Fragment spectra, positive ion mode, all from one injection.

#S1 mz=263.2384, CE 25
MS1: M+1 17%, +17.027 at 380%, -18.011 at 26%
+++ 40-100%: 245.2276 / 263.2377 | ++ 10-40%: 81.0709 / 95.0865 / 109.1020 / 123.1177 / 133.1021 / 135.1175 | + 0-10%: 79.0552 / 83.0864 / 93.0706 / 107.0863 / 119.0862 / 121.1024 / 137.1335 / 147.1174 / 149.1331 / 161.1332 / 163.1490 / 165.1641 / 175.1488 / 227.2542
Composition C18H31O+; not identified further. Class: Fatty Acyls. Confidence 1.00. Retention time: 2.8 min.

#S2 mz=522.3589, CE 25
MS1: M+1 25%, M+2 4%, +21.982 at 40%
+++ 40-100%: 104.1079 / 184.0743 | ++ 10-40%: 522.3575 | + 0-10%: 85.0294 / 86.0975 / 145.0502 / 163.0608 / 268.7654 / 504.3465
lysophosphatidylcholine; LPC 18:1; C26H52NO7P; [M+H]+. Retention time: 2.8 min.

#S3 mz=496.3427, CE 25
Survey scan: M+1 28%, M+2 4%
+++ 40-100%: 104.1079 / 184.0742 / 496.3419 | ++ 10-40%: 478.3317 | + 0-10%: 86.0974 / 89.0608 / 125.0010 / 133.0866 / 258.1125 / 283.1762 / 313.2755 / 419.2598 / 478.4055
Assigned ions: 184.0742 C5H15NO4P+, 104.1079 C5H14NO+. lysophosphatidylcholine; LPC 16:0; C24H50NO7P; [M+H]+. Retention time: 2.8 min.

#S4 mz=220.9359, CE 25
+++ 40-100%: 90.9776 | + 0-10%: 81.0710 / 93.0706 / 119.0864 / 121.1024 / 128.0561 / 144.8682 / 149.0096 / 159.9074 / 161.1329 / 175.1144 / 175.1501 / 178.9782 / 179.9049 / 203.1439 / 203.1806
Unknown. Retention time: 2.8 min.

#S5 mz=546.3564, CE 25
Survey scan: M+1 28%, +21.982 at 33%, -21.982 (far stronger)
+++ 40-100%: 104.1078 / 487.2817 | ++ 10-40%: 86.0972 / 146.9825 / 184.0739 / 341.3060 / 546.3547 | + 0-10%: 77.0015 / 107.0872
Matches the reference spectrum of LPC 18:0: C26H54NO7P, ion [M+Na]+. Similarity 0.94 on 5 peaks. Retention time: 2.8 min.

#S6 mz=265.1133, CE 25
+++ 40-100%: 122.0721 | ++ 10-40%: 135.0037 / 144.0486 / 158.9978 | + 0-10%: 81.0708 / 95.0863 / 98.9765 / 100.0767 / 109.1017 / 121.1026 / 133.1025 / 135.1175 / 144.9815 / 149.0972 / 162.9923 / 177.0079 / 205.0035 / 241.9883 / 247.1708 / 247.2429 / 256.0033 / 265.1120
Composition C12H17N4OS+; not identified further. Confidence 1.00. Retention time: 2.8 min.

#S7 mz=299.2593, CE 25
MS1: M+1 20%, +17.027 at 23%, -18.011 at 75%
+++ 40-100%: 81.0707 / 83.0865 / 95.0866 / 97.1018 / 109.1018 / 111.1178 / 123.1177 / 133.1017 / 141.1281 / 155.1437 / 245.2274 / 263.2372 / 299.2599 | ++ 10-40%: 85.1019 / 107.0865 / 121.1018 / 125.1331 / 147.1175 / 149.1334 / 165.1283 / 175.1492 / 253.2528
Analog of FA 18:2; mass difference +18.0106, +H2O. Ion formula C18H35O3+. Most simply water added: a hydrated form, or a less dehydrated ion of the same compound, position undetermined. The scaffold is a hypothesis. Retention time: 2.9 min.

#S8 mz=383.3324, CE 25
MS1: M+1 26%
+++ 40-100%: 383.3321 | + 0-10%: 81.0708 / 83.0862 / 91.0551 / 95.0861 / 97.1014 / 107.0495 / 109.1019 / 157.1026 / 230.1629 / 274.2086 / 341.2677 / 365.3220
Peaks explained: 95.0861 C7H11+, 91.0551 C7H7+, 81.0708 C6H9+. Composition C27H43O+; not identified further. Confidence 0.98. Retention time: 2.9 min.

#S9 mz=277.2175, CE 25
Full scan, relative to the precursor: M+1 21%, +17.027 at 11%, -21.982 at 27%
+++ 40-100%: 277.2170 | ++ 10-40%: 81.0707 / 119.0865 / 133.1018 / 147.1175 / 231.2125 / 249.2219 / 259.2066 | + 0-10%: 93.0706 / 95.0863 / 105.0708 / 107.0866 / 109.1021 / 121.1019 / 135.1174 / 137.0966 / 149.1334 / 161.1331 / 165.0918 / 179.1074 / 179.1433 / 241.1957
Composition C18H29O2+; not identified further. Confidence 1.00. Retention time: 2.9 min.

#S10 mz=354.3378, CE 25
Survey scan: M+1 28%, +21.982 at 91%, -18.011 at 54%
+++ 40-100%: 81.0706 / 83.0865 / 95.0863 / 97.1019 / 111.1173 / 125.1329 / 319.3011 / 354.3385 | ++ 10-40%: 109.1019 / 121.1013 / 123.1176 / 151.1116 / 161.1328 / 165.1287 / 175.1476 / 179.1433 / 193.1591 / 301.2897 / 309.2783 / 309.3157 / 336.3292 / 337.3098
Main product ions: 319.3011 C22H39O+, 97.1019 C7H13+. Composition C22H44NO2+; not identified further. Confidence 0.96. Retention time: 2.9 min.

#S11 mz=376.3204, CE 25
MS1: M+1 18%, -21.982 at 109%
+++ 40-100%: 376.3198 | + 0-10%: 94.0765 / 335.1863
Composition C22H43NNaO2+; not identified further. Another ion of the same compound would help confirm this. Confidence 0.94. Retention time: 2.9 min.

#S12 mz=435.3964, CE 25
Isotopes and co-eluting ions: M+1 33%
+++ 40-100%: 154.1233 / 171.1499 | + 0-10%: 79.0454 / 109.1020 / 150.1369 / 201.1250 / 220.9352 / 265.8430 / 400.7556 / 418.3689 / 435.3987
Fragment formulas: 171.1499 C9H19N2O+, 154.1233 C9H16NO+. Composition C27H51N2O2+; not identified further. Confidence 1.00. Retention time: 2.9 min.

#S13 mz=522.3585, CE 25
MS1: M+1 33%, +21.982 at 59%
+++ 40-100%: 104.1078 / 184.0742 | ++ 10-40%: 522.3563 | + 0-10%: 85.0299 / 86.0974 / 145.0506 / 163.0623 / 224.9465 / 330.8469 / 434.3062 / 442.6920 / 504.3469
LPC 18:1, C26H52NO7P, [M+H]+; lysophosphatidylcholine by its class-specific fragments. Retention time: 2.9 min.

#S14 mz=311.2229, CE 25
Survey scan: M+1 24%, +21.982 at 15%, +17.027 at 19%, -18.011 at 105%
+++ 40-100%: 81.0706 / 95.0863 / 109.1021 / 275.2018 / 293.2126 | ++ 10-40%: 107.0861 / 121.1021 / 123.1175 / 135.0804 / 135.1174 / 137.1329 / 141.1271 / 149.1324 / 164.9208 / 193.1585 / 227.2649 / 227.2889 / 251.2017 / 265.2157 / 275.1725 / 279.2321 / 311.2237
Peaks explained: 293.2126 C18H29O3+, 275.2018 C18H27O2+, 121.1021 C9H13+, 109.1021 C8H13+, 95.0863 C7H11+, 81.0706 C6H9+. Composition C18H31O4+; not identified further. Confidence 1.00. Retention time: 2.9 min.

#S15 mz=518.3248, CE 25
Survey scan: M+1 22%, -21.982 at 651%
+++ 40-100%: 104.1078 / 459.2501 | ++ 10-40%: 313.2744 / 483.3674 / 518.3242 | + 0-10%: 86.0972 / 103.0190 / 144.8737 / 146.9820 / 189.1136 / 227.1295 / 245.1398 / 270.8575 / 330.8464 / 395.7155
Marker ions: 104.1078 choline. Lipid LPC 16:0 (C24H50NO7P, [M+Na]+), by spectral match. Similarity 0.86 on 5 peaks. Retention time: 2.9 min.

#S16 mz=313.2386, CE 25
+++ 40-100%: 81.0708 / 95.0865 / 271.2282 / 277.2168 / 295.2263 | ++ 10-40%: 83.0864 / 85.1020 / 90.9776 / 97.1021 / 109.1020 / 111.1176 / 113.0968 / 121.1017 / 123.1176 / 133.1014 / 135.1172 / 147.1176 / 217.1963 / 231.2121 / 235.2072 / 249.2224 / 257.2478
Composition C18H33O4+; not identified further. Confidence 0.97. Retention time: 2.9 min.

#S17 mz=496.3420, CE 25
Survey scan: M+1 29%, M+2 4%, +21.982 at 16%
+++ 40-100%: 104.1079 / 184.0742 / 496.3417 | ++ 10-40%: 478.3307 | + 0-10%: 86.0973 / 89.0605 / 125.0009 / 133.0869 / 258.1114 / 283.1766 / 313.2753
[M+H]+ of LPC 16:0, C24H50NO7P (rule-based lipid annotation). Retention time: 2.9 min.

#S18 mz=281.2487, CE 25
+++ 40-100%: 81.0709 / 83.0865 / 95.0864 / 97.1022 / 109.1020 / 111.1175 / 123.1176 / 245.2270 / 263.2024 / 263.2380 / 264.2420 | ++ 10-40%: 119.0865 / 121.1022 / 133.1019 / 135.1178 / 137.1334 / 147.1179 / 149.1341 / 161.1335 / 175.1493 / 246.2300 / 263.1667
Composition C18H33O2+; not identified further. Class: Fatty Acyls. Confidence 1.00. Retention time: 2.9 min.

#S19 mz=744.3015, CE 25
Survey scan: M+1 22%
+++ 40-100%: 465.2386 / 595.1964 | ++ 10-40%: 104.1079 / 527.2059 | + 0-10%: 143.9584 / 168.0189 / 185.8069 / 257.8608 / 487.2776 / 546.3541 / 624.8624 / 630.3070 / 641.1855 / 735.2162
Not annotated. Retention time: 2.9 min.

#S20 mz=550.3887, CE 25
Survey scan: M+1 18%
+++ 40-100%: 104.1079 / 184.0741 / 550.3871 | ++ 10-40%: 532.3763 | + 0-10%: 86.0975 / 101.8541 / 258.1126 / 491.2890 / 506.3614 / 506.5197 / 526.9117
Level 3: LPC 20:1 | C28H56NO7P | [M+H]+. Retention time: 2.9 min.

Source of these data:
Organism: Mus musculus
Acquired on: Thermo Q Exactive Plus Orbitrap
Genotype: wild type
Material: liver
Treatment: high-fat diet
Method: positive mode, reversed phase C18
Time: 16 weeks
Data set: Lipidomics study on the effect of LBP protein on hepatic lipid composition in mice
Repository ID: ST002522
